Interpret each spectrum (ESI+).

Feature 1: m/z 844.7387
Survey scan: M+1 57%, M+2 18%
{67.0546, 0.52} <C5H7+>
{69.0702, 0.36} <C5H9+>
{71.0858, 0.40} <C5H11+>
{81.0701, 0.94} <C6H9+>
{95.0860, 0.98} <C7H11+>
{109.1016, 0.62} <C8H13+>
{121.1016, 0.42} <C9H13+>
{123.1172, 0.37} <C9H15+>
{135.1172, 0.36} <C10H15+>
{547.4741, 1.00} <C35H63O4+>
{549.4903, 0.61} <C35H65O4+>
{571.4734, 0.44} <C37H63O4+>
{573.4893, 0.40} <C37H65O4+>
{599.5077, 0.40} <C39H67O4+>
-> [M+NH4]+ of TG 50:4, C53H94O6 (rule-based lipid annotation). Retention 19.9 min. Energy setting: 27.5.

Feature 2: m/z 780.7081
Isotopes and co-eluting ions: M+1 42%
{57.0704, 0.37} <C4H9+>
{71.0858, 0.31} <C5H11+>
{81.0703, 0.33} <C6H9+>
{83.0860, 0.34} <C6H11+>
{91.9491, 1.00}
{91.9556, 0.40}
{95.0858, 0.64} <C7H11+>
{97.1014, 0.41} <C7H13+>
{109.1016, 0.49} <C8H13+>
{481.4261, 0.61} <C30H57O4+>
{509.4581, 0.62} <C32H61O4+>
{521.4581, 0.54} <C33H61O4+>
{535.4695, 0.42}
{563.5056, 0.34} <C36H67O4+>
-> Lipid: TG 45:1 (C48H90O6, [M+NH4]+). Retention 19.8 min. Energy setting: 27.5.

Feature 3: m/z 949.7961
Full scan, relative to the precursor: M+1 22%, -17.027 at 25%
{67.0546, 0.64} <C5H7+>
{79.0546, 0.31} <C6H7+>
{81.0702, 1.00} <C6H9+>
{83.0858, 0.31} <C6H11+>
{91.0545, 0.37} <C7H7+>
{93.0702, 0.47} <C7H9+>
{95.0859, 0.86} <C7H11+>
{105.0699, 0.38} <C8H9+>
{109.1015, 0.47} <C8H13+>
{119.0859, 0.40} <C9H11+>
{121.1014, 0.37} <C9H13+>
{621.4874, 0.30}
{645.4903, 0.32} <C38H65N2O6+>
{693.4864, 0.31}
-> Ion formula C60H105N2O6+; adduct and structure open. Another ion of the same compound would help confirm this. (p = 0.95). Retention 19.9 min. Energy setting: 27.5.

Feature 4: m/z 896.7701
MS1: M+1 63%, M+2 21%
{67.0546, 0.31} <C5H7+>
{69.0702, 0.12} <C5H9+>
{81.0702, 0.45} <C6H9+>
{83.0856, 0.12} <C6H11+>
{93.0702, 0.13} <C7H9+>
{95.0859, 0.40} <C7H11+>
{107.0860, 0.11} <C8H11+>
{109.1015, 0.23} <C8H13+>
{121.1017, 0.15} <C9H13+>
{123.1171, 0.20} <C9H15+>
{133.1016, 0.10} <C10H13+>
{135.1171, 0.10} <C10H15+>
{263.2377, 0.21} <C18H31O+>
{599.5055, 1.00} <C39H67O4+>
-> Lipid: TG 54:6 (C57H98O6, [M+NH4]+). Retention 19.9 min. Energy setting: 27.5.

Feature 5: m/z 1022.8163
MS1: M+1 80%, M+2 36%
{79.0544, 0.43} <C6H7+>
{81.0701, 1.00} <C6H9+>
{91.0546, 0.80} <C7H7+>
{93.0703, 0.67} <C7H9+>
{95.0859, 0.72} <C7H11+>
{105.0703, 0.53} <C8H9+>
{107.0859, 0.41} <C8H11+>
{109.1016, 0.42} <C8H13+>
{117.0702, 0.42} <C9H9+>
{119.0861, 0.57} <C9H11+>
{121.1017, 0.44} <C9H13+>
{131.0861, 0.59} <C10H11+>
{133.1017, 0.51} <C10H13+>
{145.1016, 0.46} <C11H13+>
-> Ion formula probably C67H108NO6+. Retention 19.9 min. Energy setting: 27.5.

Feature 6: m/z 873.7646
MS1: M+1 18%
{67.0546, 0.50} <C5H7+>
{69.0702, 0.33} <C5H9+>
{81.0701, 1.00} <C6H9+>
{83.0859, 0.39} <C6H11+>
{91.9536, 0.40}
{95.0859, 1.00} <C7H11+>
{109.1017, 0.61} <C8H13+>
{121.1018, 0.45} <C9H13+>
{123.1175, 0.30} <C9H15+>
{574.4910, 0.50}
{575.4973, 0.83} <C32H67N2O6+>
{576.5007, 0.68} <C36H66NO4+>
{601.5110, 0.48} <C38H67NO4+•>
{602.5163, 0.42} <C38H68NO4+>
-> Ion formula C54H101N2O6+; adduct and structure open. Another ion of the same compound would help confirm this. (p = 0.98). Retention 19.9 min. Energy setting: 27.5.

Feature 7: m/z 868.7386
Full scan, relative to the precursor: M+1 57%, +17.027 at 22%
{67.0546, 0.39} <C5H7+>
{69.0702, 0.32} <C5H9+>
{71.0858, 0.47} <C5H11+>
{81.0702, 0.79} <C6H9+>
{83.0859, 0.42} <C6H11+>
{85.1015, 0.33} <C6H13+>
{91.9491, 0.49}
{93.0703, 0.33} <C7H9+>
{95.0859, 1.00} <C7H11+>
{97.1015, 0.37} <C7H13+>
{109.1017, 0.49} <C8H13+>
{119.0859, 0.27} <C9H11+>
{121.1018, 0.38} <C9H13+>
{523.4741, 0.69} <C33H63O4+>
-> [M+NH4]+ of TG 52:6, C55H94O6 (rule-based lipid annotation). Only the total of carbons and double bonds is known. Retention 19.9 min. Energy setting: 27.5.

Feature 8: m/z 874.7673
{67.0547, 0.50} <C5H7+>
{81.0702, 0.84} <C6H9+>
{83.0858, 0.45} <C6H11+>
{91.9515, 1.00}
{95.0861, 0.79} <C7H11+>
{109.1017, 0.37} <C8H13+>
{121.1016, 0.36} <C9H13+>
{123.1177, 0.36} <C9H15+>
{184.0740, 0.65} <C5H15NO4P+>
{575.4954, 0.48}
{576.4997, 0.52}
{577.5013, 0.65} <C33H70O5P+>
{602.5137, 0.37}
{603.5143, 0.42} <C35H72O5P+>
-> [M+H]+ of PC O-43:0, C51H104NO7P (rule-based lipid annotation). Retention 19.9 min. Energy setting: 27.5.

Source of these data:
Mass spectrometer: Thermo Q Exactive Orbitrap
Study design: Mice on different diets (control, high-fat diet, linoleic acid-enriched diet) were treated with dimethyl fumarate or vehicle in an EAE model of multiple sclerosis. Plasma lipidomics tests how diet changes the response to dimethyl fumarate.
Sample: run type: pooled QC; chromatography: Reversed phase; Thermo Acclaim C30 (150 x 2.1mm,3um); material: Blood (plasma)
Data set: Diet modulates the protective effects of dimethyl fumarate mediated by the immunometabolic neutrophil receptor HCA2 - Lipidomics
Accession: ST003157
